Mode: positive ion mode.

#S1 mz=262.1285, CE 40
69.0342 = 0.016
72.0814 = 0.067 "C4H10N+"
84.0450 = 0.024
84.0813 = 0.070 "C5H10N+"
85.0289 = 0.019
86.0607 = 0.023
87.0320 = 0.019
87.0446 = 0.032
97.0288 = 0.026
98.9847 = 0.011
102.0918 = 0.014
104.0709 = 0.013
112.0396 = 0.016
114.0916 = 0.014
118.0863 = 1.000 "C5H12NO2+"
127.0391 = 0.019
128.0817 = 0.011
130.0501 = 0.016
130.0864 = 0.032
134.0812 = 0.011
136.0394 = 0.010
136.0758 = 0.011
143.0580 = 0.012
144.1020 = 0.013
145.1059 = 0.016
146.0923 = 0.307
150.0917 = 0.012
161.0685 = 0.015
196.0971 = 0.010
198.1125 = 0.039
216.0335 = 0.011
216.1231 = 0.119 "C10H18NO4+ (CH2O2 lost)"
234.1337 = 0.021
244.0831 = 0.012
244.1179 = 0.094 "C11H18NO5+ (H2O lost)"
262.1285 = 0.206 "C11H20NO6+ (precursor)"
Result: The ion is C11H20NO6+. Likely class: Carboxylic acids and derivatives. (p = 0.99). Eluted at 86 s.
Ranked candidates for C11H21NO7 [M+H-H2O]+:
  CC(C)C(NCC(=O)C(O)C(O)C(O)CO)C(=O)O: 7%
  Fructosyl valine, CC(C)C(NC1(CO)OC(CO)C(O)C1O)C(=O)O: 6%
  N-(1-Deoxy-1-fructosyl)valine, CC(C)C(NCC1(O)OC(CO)C(O)C1O)C(=O)O: 5%
  something else: 82%

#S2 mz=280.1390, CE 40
55.0550 = 0.031
69.0343 = 0.063 "C4H5O+"
72.0815 = 0.253 "C4H10N+"
81.0342 = 0.025
84.0449 = 0.027
84.0814 = 0.158 "C5H10N+"
85.0290 = 0.115 "C4H5O2+"
86.0972 = 0.026
87.0321 = 0.045
87.0445 = 0.033
97.0289 = 0.126 "C5H5O2+"
98.0605 = 0.035
102.0918 = 0.054 "C5H12NO+"
111.0443 = 0.029
112.0395 = 0.034
114.0916 = 0.068 "C6H12NO+"
118.0865 = 0.203 "C5H12NO2+"
127.0392 = 0.098 "C6H7O3+"
130.0865 = 0.136 "C6H12NO2+"
143.0577 = 0.035
145.0498 = 0.027
150.0917 = 0.048 "C9H12NO+"
154.0863 = 0.030
161.0682 = 0.039
191.0382 = 0.026
196.0973 = 0.059 "C10H14NO3+ (CH8O4 lost)"
198.1126 = 0.117 "C10H16NO3+ (CH6O4 lost)"
216.1233 = 0.387 "C10H18NO4+ (CH2O2 + H2O lost)"
216.2235 = 0.050
234.1340 = 0.085 "C10H20NO5+ (CH2O2 lost)"
244.0819 = 0.099
244.1179 = 0.313 "C11H18NO5+ (2 H2O lost)"
262.0927 = 0.159
262.1283 = 1.000 "C11H20NO6+ (H2O lost)"
263.1329 = 0.053
280.1386 = 0.086 "C11H22NO7+ (precursor)"
Result: C11H22NO7+; most likely C11H21NO7 as [M+H]+. No structure assigned. Likely class: Carboxylic acids and derivatives. (p = 0.97). Eluted at 87 s.
Ranked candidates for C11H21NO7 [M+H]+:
  N-(1-Deoxy-1-fructosyl)valine, CC(C)C(NCC1(O)OC(CO)C(O)C1O)C(=O)O: 8%
  CC(C)C(NCC(=O)C(O)C(O)C(O)CO)C(=O)O: 8%
  N-(1-deoxy-fructopyranos-1-yl)-valine betaine, CC(C)C(NCC1(O)OCC(O)C(O)C1O)C(=O)O: 7%
  something else: 77%

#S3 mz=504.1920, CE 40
55.0185 = 0.094 "C3H3O+"
57.0344 = 0.053 "C3H5O+"
61.0291 = 0.078 "C2H5O2+"
69.0341 = 0.271 "C4H5O+"
73.0288 = 0.079 "C3H5O2+"
81.0342 = 0.058 "C5H5O+"
85.0289 = 1.000 "C4H5O2+"
91.0393 = 0.077 "C3H7O3+"
97.0288 = 0.344 "C5H5O2+"
98.0604 = 0.089
99.0442 = 0.107 "C5H7O2+"
101.0234 = 0.068 "C4H5O3+"
109.0284 = 0.086 "C6H5O2+"
115.0391 = 0.056 "C5H7O3+"
116.0706 = 0.067
127.0390 = 0.874 "C6H7O3+"
144.0656 = 0.086
145.0494 = 0.884 "C6H9O4+"
161.0923 = 0.072
162.0760 = 0.245 "C6H12NO4+"
162.0931 = 0.033
163.0599 = 0.475 "C6H11O5+"
177.0079 = 0.031
212.0457 = 0.033
213.7615 = 0.047
219.0185 = 0.041
223.0591 = 0.048
236.0441 = 0.105
242.0534 = 0.043
252.0581 = 0.042
271.0803 = 0.071
279.0381 = 0.034
289.0924 = 0.152
300.9801 = 0.044
325.1109 = 0.224
333.0837 = 0.575
Result: The ion is C18H34NO15+. (p = 1.00). Eluted at 87 s.

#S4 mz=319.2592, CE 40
58.0659 = 0.019
59.0736 = 0.014
60.0815 = 0.058 "C3H10N+"
70.0655 = 0.015
72.0811 = 0.011
84.0449 = 0.018
88.0218 = 0.011
118.0863 = 0.038
130.0495 = 0.010
143.1175 = 0.013
144.1024 = 0.022
160.1331 = 1.000 "C8H18NO2+"
161.1368 = 0.038
191.0482 = 0.011
191.1029 = 0.012
203.1504 = 0.090
319.2592 = 0.028 "C16H35N2O4+ (precursor)"
Result: The ion is C16H35N2O4+. (p = 0.94). Eluted at 88 s.

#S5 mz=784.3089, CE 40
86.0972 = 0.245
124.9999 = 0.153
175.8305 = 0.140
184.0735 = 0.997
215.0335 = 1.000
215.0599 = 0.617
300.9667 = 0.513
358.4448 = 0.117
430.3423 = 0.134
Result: No confident match or formula. Eluted at 112 s.

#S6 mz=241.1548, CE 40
58.0659 = 0.076 "C3H8N+"
70.0659 = 0.011 "C4H8N+"
84.0813 = 0.045 "C5H10N+"
85.0290 = 0.007 "C4H5O2+"
97.0288 = 0.016 "C5H5O2+"
98.0968 = 0.008 "C6H12N+"
128.1071 = 0.024 "C7H14NO+"
135.0108 = 0.005
144.1021 = 0.009 "C7H14NO2+ (C5H7NO lost)"
168.1024 = 0.007 "C9H14NO2+ (C3H7NO lost)"
196.0971 = 0.045 "C10H14NO3+ (C2H7N lost)"
216.8874 = 0.010
241.1545 = 1.000 "C12H21N2O3+ (precursor)"
Result: The ion is C12H21N2O3+. Likely class: Carboxylic acids and derivatives. (p = 1.00). Eluted at 85 s.
Ranked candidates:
  N,N-dimethyl-prolyl-proline, C[N+]1(C)CCCC1C(=O)N1CCCC1C(=O)O as [M]+: 30%
  CN(C)CCC=CC(=O)N1CCCC1C(=O)O as [M+H]+ (in silico): 3%
  something else: 67%

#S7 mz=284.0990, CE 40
110.0351 = 0.012
135.0303 = 0.043 "C5H3N4O+"
152.0565 = 1.000 "C5H6N5O+"
153.0407 = 0.029
153.0594 = 0.021
Result: C10H14N5O5+; most likely C10H13N5O5 as [M+H]+. No structure assigned. Likely class: Purine nucleosides. (p = 1.00). Eluted at 86 s.
Ranked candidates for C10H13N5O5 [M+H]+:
  Guanosine, Nc1nc2c(ncn2C2OC(CO)C(O)C2O)c(=O)[nH]1: 22%
  something else: 78%

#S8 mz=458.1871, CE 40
70.0658 = 0.323 "C4H8N+"
74.0243 = 0.046 "C2H4NO2+"
86.0606 = 0.011
88.0398 = 0.047 "C3H6NO2+"
116.0350 = 0.022
116.0708 = 1.000 "C5H10NO2+"
117.0744 = 0.010
133.0607 = 0.027
134.0449 = 0.124 "C4H8NO4+"
134.0816 = 0.021
300.9721 = 0.021
Result: The ion is C17H32NO13+. (p = 0.97). Eluted at 85 s.

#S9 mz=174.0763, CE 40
55.9353 = 0.076
56.9657 = 0.039
60.0563 = 0.044
70.0659 = 0.143 "C4H8N+"
71.9299 = 0.032
72.9378 = 0.093
82.0658 = 0.229 "C5H8N+ (C2H4O4 lost)"
84.0450 = 0.039
84.9603 = 0.147
86.0606 = 0.050 "C4H8NO+ (C3H4O3 lost)"
90.9482 = 0.074
96.9380 = 0.033
102.9481 = 0.033
110.0602 = 0.043 "C6H8NO+ (CH2O2 + H2O lost)"
111.0443 = 0.061 "C6H7O2+ (CH5NO2 lost)"
114.0553 = 0.231 "C5H8NO2+ (C2H4O2 lost)"
116.0708 = 0.074 "C5H10NO2+ (C2H2O2 lost)"
118.0654 = 0.038
128.0708 = 1.000 "C6H10NO2+ (CH2O2 lost)"
128.1068 = 0.095
128.9843 = 0.034
129.1023 = 0.095
130.9815 = 0.036
131.9516 = 0.055
132.0809 = 0.049
132.9588 = 0.102
144.9586 = 0.132
146.0599 = 0.044
149.9611 = 0.032
151.9769 = 0.051
156.0656 = 0.140 "C7H10NO3+ (H2O lost)"
160.0139 = 0.118
161.0106 = 0.055
162.9695 = 0.039
165.0070 = 0.032
174.0765 = 0.227 "C7H12NO4+ (precursor)"
Result: The ion is C7H12NO4+. Likely class: Carboxylic acids and derivatives. (p = 1.00). Eluted at 106 s.
Ranked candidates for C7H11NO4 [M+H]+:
  ACPD, NC1(C(=O)O)CCC(C(=O)O)C1: 10%
  2-aminohept-3-enedioic acid, NC(C=CCCC(=O)O)C(=O)O: 3%
  something else: 87%

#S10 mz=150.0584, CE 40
55.9352 = 0.073
56.0502 = 0.835 "C3H6N+ (C2H6O2S lost)"
56.9430 = 0.026
57.0535 = 0.015
61.0113 = 0.429 "C2H5S+ (C3H7NO2 lost)"
71.9299 = 0.023
72.9377 = 0.052
73.9456 = 0.015
74.0243 = 0.059 "C2H4NO2+ (C3H8S lost)"
74.0606 = 0.067 "C3H8NO+ (C2H4OS lost)"
74.9533 = 0.041
84.0449 = 0.037 "C4H6NO+ (CH6OS lost)"
85.0289 = 0.029 "C4H5O2+ (CH7NS lost)"
86.9529 = 0.018
87.0267 = 0.114 "C4H7S+ (CH5NO2 lost)"
88.9689 = 0.036
89.9405 = 0.014
90.9481 = 0.061
95.0495 = 0.015
99.9355 = 0.033
102.0553 = 0.280 "C4H8NO2+ (CH4S lost)"
102.9480 = 0.023
104.0531 = 1.000 "C4H10NS+ (CH2O2 lost)"
104.9636 = 0.123
105.0368 = 0.014 "C4H9OS+ (CH3NO lost)"
105.0569 = 0.020
105.9351 = 0.095
117.9458 = 0.040
118.9427 = 0.027
122.9741 = 0.026
123.0441 = 0.023
123.9450 = 0.026
132.9587 = 0.019
133.0317 = 0.695 "C5H9O2S+ (NH3 lost)"
134.0352 = 0.022
150.0582 = 0.162 "C5H12NO2S+ (precursor)"
Result: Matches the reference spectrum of Methionine. Formula C5H11NO2S, ion [M+H]+, structure NC(CCSC)C(=O)O. Belongs to Carboxylic acids and derivatives. Eluted at 93 s.

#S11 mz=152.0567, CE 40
109.0514 = 0.013 "C4H5N4+ (HNCO lost)"
109.0646 = 0.005
110.0352 = 0.083 "C4H4N3O+ (CH2N2 lost)"
128.0456 = 0.018
134.0463 = 0.008 "C5H4N5+ (H2O lost)"
134.0600 = 0.030
135.0302 = 0.166 "C5H3N4O+ (NH3 lost)"
136.0142 = 0.006
152.0565 = 1.000 "C5H6N5O+ (precursor)"
Result: C5H5N5O, seen as [M+H]+. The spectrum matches guanine, Nc1nc(O)c2[nH]cnc2n1 (MSI level 2). Class: Imidazopyrimidines. May be an in-source fragment of S7. Eluted at 87 s.

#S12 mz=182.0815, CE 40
55.9351 = 0.013
87.0447 = 0.010
91.0547 = 0.165 "C7H7+ (C2H5NO3 lost)"
95.0496 = 0.070 "C6H7O+ (C3H5NO2 lost)"
96.0449 = 0.010
105.9350 = 0.029
109.0646 = 0.013 "C7H9O+ (C2H3NO2 lost)"
119.0493 = 0.291 "C8H7O+ (CH5NO2 lost)"
123.0442 = 0.403 "C7H7O2+ (C2H5NO lost)"
136.0756 = 1.000 "C8H10NO+ (CH2O2 lost)"
137.0793 = 0.021
147.0441 = 0.159 "C9H7O2+ (H2O + NH3 lost)"
149.9613 = 0.027
165.0547 = 0.467 "C9H9O3+ (NH3 lost)"
182.0813 = 0.077 "C9H12NO3+ (precursor)"
Result: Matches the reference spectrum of Tyrosine. Formula C9H11NO3, ion [M+H]+, structure NC(Cc1ccc(O)cc1)C(=O)O. Class: Carboxylic acids and derivatives. Eluted at 91 s.

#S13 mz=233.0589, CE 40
56.0503 = 0.045 "C3H6N+"
58.9958 = 0.178 "C2H3S+"
70.0657 = 0.058 "C4H8N+"
72.0815 = 0.140 "C4H10N+"
72.9378 = 0.032
76.0222 = 1.000 "C2H6NS+"
83.0610 = 0.166 "C4H7N2+"
84.0450 = 0.463 "C4H6NO+"
84.0813 = 0.024
86.0605 = 0.057 "C4H8NO+"
86.9906 = 0.037
98.0064 = 0.028
104.0709 = 0.147 "C4H10NO2+"
124.0219 = 0.055 "C6H6NS+"
129.0659 = 0.054 "C5H9N2O2+"
130.0500 = 0.296 "C5H8NO3+"
131.9508 = 0.039
141.0480 = 0.102 "C6H9N2S+ (C2H4O4 lost)"
142.0322 = 0.054 "C6H8NOS+ (C2H5NO3 lost)"
142.0505 = 0.038
146.0271 = 0.044 "C5H8NO2S+ (C3H5NO2 lost)"
168.1023 = 0.025
170.0270 = 0.137 "C7H8NO2S+ (CH5NO2 lost)"
170.0813 = 0.069 "C8H12NO3+ (HNOS lost)"
173.9614 = 0.031
185.9611 = 0.034
187.0538 = 0.311 "C7H11N2O2S+ (CH2O2 lost)"
188.0379 = 0.025
198.0765 = 0.029
215.0497 = 0.037
215.1386 = 0.037
215.9728 = 0.028
216.0326 = 0.064 "C8H10NO4S+ (NH3 lost)"
216.0867 = 0.091
216.8625 = 0.030
233.0598 = 0.933 "C8H13N2O4S+ (precursor)"
Result: The ion is C8H13N2O4S+. Likely class: Carboxylic acids and derivatives. (p = 1.00). Eluted at 88 s.

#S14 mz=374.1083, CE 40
57.0343 = 0.019
71.0135 = 0.028
73.0290 = 0.041 "C3H5O2+"
78.0344 = 0.021
80.0501 = 0.017
85.0289 = 0.080 "C4H5O2+"
95.0131 = 0.042 "C5H3O2+"
97.0286 = 0.011
99.0084 = 0.013
101.0238 = 0.017
103.0395 = 0.013
106.0291 = 0.165 "C6H4NO+"
113.0236 = 0.047 "C5H5O3+"
124.0393 = 0.864 "C6H6NO2+"
125.0431 = 0.028
131.0341 = 0.020
141.0182 = 0.114 "C6H5O4+"
159.0291 = 0.025
180.0656 = 0.172 "C9H10NO3+"
198.0761 = 1.000 "C9H12NO4+"
199.0797 = 0.044
217.1293 = 0.024
374.1079 = 0.222 "C15H20NO10+ (precursor)"
Result: The ion is C15H20NO10+. Likely class: Organooxygen compounds. (p = 1.00). Eluted at 87 s.

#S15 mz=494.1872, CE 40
53.0393 = 0.014
54.9074 = 0.021
54.9107 = 0.022
57.0341 = 0.019
67.0546 = 0.013
69.0342 = 0.055 "C4H5O+"
73.0289 = 0.012
79.0545 = 0.011
81.0337 = 0.021
85.0289 = 0.113 "C4H5O2+"
87.0444 = 0.018
96.0810 = 0.014
97.0289 = 0.052 "C5H5O2+"
106.0655 = 0.067 "C7H8N+"
108.0811 = 0.626 "C7H10N+"
109.0283 = 0.018
123.0674 = 0.026
124.0758 = 0.105 "C7H10NO+"
127.0399 = 0.038
134.0601 = 0.204 "C8H8NO+"
136.0758 = 0.154 "C8H10NO+"
145.0499 = 0.018
152.0705 = 1.000 "C8H10NO2+"
153.0745 = 0.029
154.0858 = 0.018
170.0812 = 0.508 "C8H12NO3+"
171.0845 = 0.013
300.9723 = 0.021
314.0838 = 0.016
314.1234 = 0.229 "C14H20NO7+"
315.1256 = 0.014
332.0881 = 0.014
332.1340 = 0.447 "C14H22NO8+"
333.1357 = 0.015
476.1759 = 0.067 "C20H30NO12+ (H2O lost)"
494.1867 = 0.946 "C20H32NO13+ (precursor)"
Result: The ion is C20H32NO13+. Likely class: Pyridines and derivatives. (p = 1.00). Eluted at 86 s.

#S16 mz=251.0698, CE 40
56.0502 = 0.043
57.0343 = 0.077
58.9958 = 0.041
60.0452 = 0.014
75.0446 = 0.064
76.0221 = 0.129 "C2H6NS+"
84.0449 = 1.000 "C4H6NO+"
85.0291 = 0.033
85.0481 = 0.019
86.9903 = 0.046 "C3H3OS+"
93.0551 = 0.110
102.0552 = 0.053 "C4H8NO2+"
105.0008 = 0.097 "C3H5O2S+"
114.0553 = 0.015
117.0549 = 0.014
122.0272 = 0.863 "C3H8NO2S+"
130.0499 = 0.470 "C5H8NO3+"
136.0618 = 0.433
142.0322 = 0.154 "C6H8NOS+"
142.0498 = 0.021
148.0615 = 0.030
162.0774 = 0.153
170.0448 = 0.014
188.0378 = 0.164 "C7H10NO3S+ (CH5NO2 lost)"
188.0565 = 0.081
192.0518 = 0.065
205.0648 = 0.019
206.0674 = 0.026
214.1692 = 0.033
214.1959 = 0.052
216.0865 = 0.026
233.0587 = 0.015
234.0421 = 0.171
234.0633 = 0.022
234.0963 = 0.038
251.0694 = 0.460 "C8H15N2O5S+ (precursor)"
Result: [M+H]+ of C8H14N2O5S. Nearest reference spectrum gamma-Glutamylcysteine, NC(CCC(=O)NC(CS)C(=O)O)C(=O)O; the fit is partial, so an isomer is as likely. (Carboxylic acids and derivatives). Eluted at 87 s.

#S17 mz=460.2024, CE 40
55.0550 = 0.056 "C4H7+"
72.0814 = 0.812 "C4H10N+"
85.0289 = 0.016
118.0865 = 1.000 "C5H12NO2+"
127.0389 = 0.020
145.0493 = 0.019
163.0607 = 0.010
214.1811 = 0.059 "C12H24NO2+"
300.9631 = 0.016
Result: Tentative composition C17H34NO13+. Another ion of the same compound would help confirm this. (p = 0.88). Eluted at 86 s.

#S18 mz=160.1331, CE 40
55.0550 = 0.007
57.0343 = 0.006
58.0659 = 0.079 "C3H8N+"
59.0499 = 0.020 "C3H7O+"
59.0737 = 0.072
60.0815 = 0.216 "C3H10N+"
73.0654 = 0.006
160.1331 = 1.000 "C8H18NO2+ (precursor)"
Result: The ion is C8H18NO2+. (p = 1.00). Eluted at 88 s.

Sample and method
Source: Triticum aestivum
Instrument: Thermo Q Exactive HF-X Orbitrap
Strain: Zhoumai 22
Method: positive polarity, C18
Extract: 80% methanol
Material: grain
This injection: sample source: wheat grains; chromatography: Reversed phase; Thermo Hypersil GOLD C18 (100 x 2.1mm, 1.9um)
Data set: Comparative untargeted metabolomics analysis the wheat grains in cultivars zhengmai 7698 and zhoumai 22
Repository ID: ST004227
